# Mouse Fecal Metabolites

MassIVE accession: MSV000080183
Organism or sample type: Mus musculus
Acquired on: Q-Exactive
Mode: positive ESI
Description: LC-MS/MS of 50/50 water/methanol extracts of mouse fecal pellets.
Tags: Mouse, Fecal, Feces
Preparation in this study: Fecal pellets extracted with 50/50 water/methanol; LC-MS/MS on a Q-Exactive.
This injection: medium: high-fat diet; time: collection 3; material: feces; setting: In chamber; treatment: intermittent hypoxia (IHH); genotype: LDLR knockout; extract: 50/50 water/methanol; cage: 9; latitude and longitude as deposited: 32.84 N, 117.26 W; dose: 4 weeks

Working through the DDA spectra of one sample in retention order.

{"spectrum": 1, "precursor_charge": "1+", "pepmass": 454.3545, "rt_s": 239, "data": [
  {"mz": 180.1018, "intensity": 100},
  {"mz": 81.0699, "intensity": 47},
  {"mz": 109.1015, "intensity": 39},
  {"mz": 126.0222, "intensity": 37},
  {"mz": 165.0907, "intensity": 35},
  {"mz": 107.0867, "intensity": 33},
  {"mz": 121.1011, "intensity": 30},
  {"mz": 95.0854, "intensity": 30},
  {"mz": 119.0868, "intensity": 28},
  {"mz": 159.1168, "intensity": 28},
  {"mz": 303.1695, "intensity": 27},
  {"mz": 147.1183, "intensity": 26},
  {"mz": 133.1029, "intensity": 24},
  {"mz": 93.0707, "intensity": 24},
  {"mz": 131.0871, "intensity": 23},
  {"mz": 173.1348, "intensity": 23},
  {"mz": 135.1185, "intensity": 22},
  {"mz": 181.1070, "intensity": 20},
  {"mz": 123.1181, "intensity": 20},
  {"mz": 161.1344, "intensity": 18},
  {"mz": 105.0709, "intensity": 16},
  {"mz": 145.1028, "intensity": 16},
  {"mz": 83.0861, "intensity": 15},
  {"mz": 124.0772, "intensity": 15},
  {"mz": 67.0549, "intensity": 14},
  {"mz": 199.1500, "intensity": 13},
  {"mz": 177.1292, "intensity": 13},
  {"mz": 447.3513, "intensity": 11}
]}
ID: The ion is C26H48NO5+. (p = 1.00).
Peak assignments: 67.0549 = C5H7+; 81.0699 = C6H9+; 83.0861 = C6H11+; 93.0707 = C7H9+; 95.0854 = C7H11+; 105.0709 = C8H9+; 107.0867 = C8H11+; 109.1015 = C8H13+; 119.0868 = C9H11+; 121.1011 = C9H13+; 123.1181 = C9H15+; 159.1168 = C12H15+; 165.0907 = C10H13O2+; 180.1018 = C10H14NO2+

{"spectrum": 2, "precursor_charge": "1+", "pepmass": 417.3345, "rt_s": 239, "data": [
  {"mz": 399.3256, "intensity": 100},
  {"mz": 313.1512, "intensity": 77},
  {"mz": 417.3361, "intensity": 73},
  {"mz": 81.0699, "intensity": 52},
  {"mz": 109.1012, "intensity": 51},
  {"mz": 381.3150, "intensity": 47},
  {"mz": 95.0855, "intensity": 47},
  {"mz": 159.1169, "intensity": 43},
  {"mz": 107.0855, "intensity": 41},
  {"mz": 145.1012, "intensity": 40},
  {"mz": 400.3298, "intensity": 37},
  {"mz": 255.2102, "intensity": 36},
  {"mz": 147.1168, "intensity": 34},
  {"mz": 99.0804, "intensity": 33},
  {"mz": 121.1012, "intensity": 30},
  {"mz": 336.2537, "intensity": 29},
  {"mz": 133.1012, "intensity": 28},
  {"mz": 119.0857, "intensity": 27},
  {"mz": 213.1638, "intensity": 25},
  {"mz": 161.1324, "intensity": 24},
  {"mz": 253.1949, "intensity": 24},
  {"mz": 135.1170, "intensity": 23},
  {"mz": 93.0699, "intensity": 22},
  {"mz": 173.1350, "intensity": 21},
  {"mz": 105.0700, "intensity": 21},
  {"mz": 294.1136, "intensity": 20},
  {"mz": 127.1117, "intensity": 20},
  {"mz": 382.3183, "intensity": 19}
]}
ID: The ion is C27H45O3+. Likely class: Steroids and steroid derivatives. (p = 1.00).
Peak assignments: 81.0699 = C6H9+; 93.0699 = C7H9+; 95.0855 = C7H11+; 99.0804 = C6H11O+; 105.0700 = C8H9+; 107.0855 = C8H11+; 109.1012 = C8H13+; 119.0857 = C9H11+; 121.1012 = C9H13+; 127.1117 = C8H15O+; 133.1012 = C10H13+; 135.1170 = C10H15+; 145.1012 = C11H13+; 147.1168 = C11H15+; 159.1169 = C12H15+; 161.1324 = C12H17+; 213.1638 = C16H21+; 255.2102 = C19H27+ (loss of C8H18O3); 381.3150 = C27H41O+ (loss of 2 H2O); 399.3256 = C27H43O2+ (loss of H2O); 417.3361 = C27H45O3+ (precursor)
Chance of each structure for C27H44O3 [M+H]+: 0.13 Secalciferol, C=C1CCC(O)CC1=CC=C1CCCC2(C)C1CCC2C(C)CCC(O)C(C)(C)O; 0.05 epoxy-7alpha-hydroxycholesterol, CC(CCC1OC1(C)C)C1CCC2C3C(O)C=C4CC(O)CCC4(C)C3CCC12C; 0.04 20S,24S-dihydroxycholecalciferol, C=C1CCC(O)CC1=CC=C1CCCC2(C)C1CCC2C(C)(O)CCC(O)C(C)C; 0.78 not listed

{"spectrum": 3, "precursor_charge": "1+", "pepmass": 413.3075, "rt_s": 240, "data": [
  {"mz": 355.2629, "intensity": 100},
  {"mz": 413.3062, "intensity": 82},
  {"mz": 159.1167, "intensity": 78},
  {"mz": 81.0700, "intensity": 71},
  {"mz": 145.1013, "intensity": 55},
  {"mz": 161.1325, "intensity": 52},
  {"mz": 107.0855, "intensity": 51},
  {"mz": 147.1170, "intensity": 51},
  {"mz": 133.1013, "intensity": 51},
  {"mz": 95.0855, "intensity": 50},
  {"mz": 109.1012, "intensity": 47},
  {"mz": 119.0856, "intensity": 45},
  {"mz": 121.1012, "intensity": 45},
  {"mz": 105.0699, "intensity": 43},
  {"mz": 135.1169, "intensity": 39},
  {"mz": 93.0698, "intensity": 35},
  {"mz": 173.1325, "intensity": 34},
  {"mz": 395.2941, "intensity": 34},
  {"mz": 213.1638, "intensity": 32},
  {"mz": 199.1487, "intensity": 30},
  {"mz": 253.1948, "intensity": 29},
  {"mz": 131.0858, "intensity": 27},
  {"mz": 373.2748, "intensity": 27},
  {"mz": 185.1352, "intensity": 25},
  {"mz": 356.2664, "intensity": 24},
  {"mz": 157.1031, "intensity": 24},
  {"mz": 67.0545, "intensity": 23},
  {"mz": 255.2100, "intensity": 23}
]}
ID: The ion is C27H41O3+. Likely class: Steroids and steroid derivatives. (p = 1.00).
Peak assignments: 67.0545 = C5H7+; 81.0700 = C6H9+; 93.0698 = C7H9+; 95.0855 = C7H11+; 105.0699 = C8H9+; 107.0855 = C8H11+; 109.1012 = C8H13+; 119.0856 = C9H11+; 121.1012 = C9H13+; 131.0858 = C10H11+; 133.1013 = C10H13+; 135.1169 = C10H15+; 145.1013 = C11H13+; 147.1170 = C11H15+; 159.1167 = C12H15+; 161.1325 = C12H17+; 173.1325 = C13H17+; 199.1487 = C15H19+; 213.1638 = C16H21+; 253.1948 = C19H25+ (loss of C8H16O3); 255.2100 = C19H27+ (loss of C8H14O3); 355.2629 = C24H35O2+ (loss of C3H6O); 373.2748 = C24H37O3+ (loss of C3H4); 395.2941 = C27H39O2+ (loss of H2O); 413.3062 = C27H41O3+ (precursor)
Chance of each structure for C27H44O5 [M+H-2H2O]+: 0.12 CC(=CCCC(C)C1CCC2C3C(O)CC4CC(O)CCC4(C)C3CC(O)C12C)C(=O)O; 0.88 not listed

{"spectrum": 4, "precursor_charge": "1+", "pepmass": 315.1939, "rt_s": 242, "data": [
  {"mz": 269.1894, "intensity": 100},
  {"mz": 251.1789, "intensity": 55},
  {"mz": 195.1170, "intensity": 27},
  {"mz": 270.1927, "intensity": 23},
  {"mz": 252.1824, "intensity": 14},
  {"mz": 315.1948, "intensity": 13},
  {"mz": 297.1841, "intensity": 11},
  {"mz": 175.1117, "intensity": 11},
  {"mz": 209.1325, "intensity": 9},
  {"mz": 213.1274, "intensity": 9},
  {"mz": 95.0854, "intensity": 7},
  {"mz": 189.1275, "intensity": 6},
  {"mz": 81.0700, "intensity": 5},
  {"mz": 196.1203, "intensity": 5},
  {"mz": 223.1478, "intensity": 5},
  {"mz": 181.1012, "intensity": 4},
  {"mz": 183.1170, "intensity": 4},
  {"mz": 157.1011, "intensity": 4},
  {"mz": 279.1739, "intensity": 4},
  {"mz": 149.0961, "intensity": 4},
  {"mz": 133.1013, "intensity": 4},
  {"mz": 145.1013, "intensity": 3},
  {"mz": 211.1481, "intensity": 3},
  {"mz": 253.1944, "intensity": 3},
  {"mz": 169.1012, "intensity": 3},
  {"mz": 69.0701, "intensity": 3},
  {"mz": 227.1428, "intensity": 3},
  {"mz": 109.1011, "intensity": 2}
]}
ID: The ion is C20H27O3+. Likely class: Prenol lipids. (p = 1.00).
Peak assignments: 81.0700 = C6H9+; 95.0854 = C7H11+; 175.1117 = C12H15O+ (loss of C8H12O2); 181.1012 = C14H13+ (loss of C6H14O3); 183.1170 = C14H15+ (loss of C6H12O3); 189.1275 = C13H17O+ (loss of C7H10O2); 195.1170 = C15H15+ (loss of C5H12O3); 209.1325 = C16H17+ (loss of C4H10O3); 213.1274 = C15H17O+ (loss of C5H10O2); 223.1478 = C17H19+ (loss of C3H8O3); 251.1789 = C19H23+ (loss of CH2O2 + H2O); 269.1894 = C19H25O+ (loss of CH2O2); 297.1841 = C20H25O2+ (loss of H2O); 315.1948 = C20H27O3+ (precursor)

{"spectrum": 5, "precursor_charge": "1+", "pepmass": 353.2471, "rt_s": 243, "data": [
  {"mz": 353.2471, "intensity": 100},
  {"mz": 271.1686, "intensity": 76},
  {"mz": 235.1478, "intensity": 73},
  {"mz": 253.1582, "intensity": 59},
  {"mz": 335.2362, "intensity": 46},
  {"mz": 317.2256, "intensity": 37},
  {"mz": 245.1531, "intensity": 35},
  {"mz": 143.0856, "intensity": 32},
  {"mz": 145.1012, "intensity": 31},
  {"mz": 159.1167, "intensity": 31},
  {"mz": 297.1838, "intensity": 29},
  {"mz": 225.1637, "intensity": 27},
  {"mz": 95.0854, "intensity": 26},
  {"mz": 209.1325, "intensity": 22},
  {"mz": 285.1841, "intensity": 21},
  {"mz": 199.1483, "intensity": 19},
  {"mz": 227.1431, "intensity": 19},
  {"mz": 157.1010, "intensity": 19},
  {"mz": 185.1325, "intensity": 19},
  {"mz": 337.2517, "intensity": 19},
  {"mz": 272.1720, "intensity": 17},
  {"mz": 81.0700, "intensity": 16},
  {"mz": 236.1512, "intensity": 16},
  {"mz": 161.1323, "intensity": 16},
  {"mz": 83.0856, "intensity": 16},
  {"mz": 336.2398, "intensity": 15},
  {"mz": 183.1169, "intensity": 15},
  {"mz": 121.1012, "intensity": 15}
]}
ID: The ion is C24H33O2+. Likely class: Steroids and steroid derivatives. May be an in-source fragment. (p = 0.99).
Peak assignments: 81.0700 = C6H9+; 83.0856 = C6H11+; 95.0854 = C7H11+; 121.1012 = C9H13+; 143.0856 = C11H11+; 145.1012 = C11H13+; 157.1010 = C12H13+ (loss of C12H20O2); 159.1167 = C12H15+ (loss of C12H18O2); 161.1323 = C12H17+ (loss of C12H16O2); 183.1169 = C14H15+ (loss of C10H18O2); 185.1325 = C14H17+ (loss of C10H16O2); 199.1483 = C15H19+ (loss of C9H14O2); 209.1325 = C16H17+ (loss of C8H16O2); 225.1637 = C17H21+ (loss of C7H12O2); 227.1431 = C16H19O+ (loss of C8H14O); 235.1478 = C18H19+ (loss of C6H14O2); 245.1531 = C16H21O2+ (loss of C8H12); 253.1582 = C18H21O+ (loss of C6H12O); 271.1686 = C18H23O2+ (loss of C6H10); 285.1841 = C19H25O2+ (loss of C5H8); 297.1838 = C20H25O2+ (loss of C4H8); 317.2256 = C24H29+ (loss of 2 H2O); 335.2362 = C24H31O+ (loss of H2O); 353.2471 = C24H33O2+ (precursor)
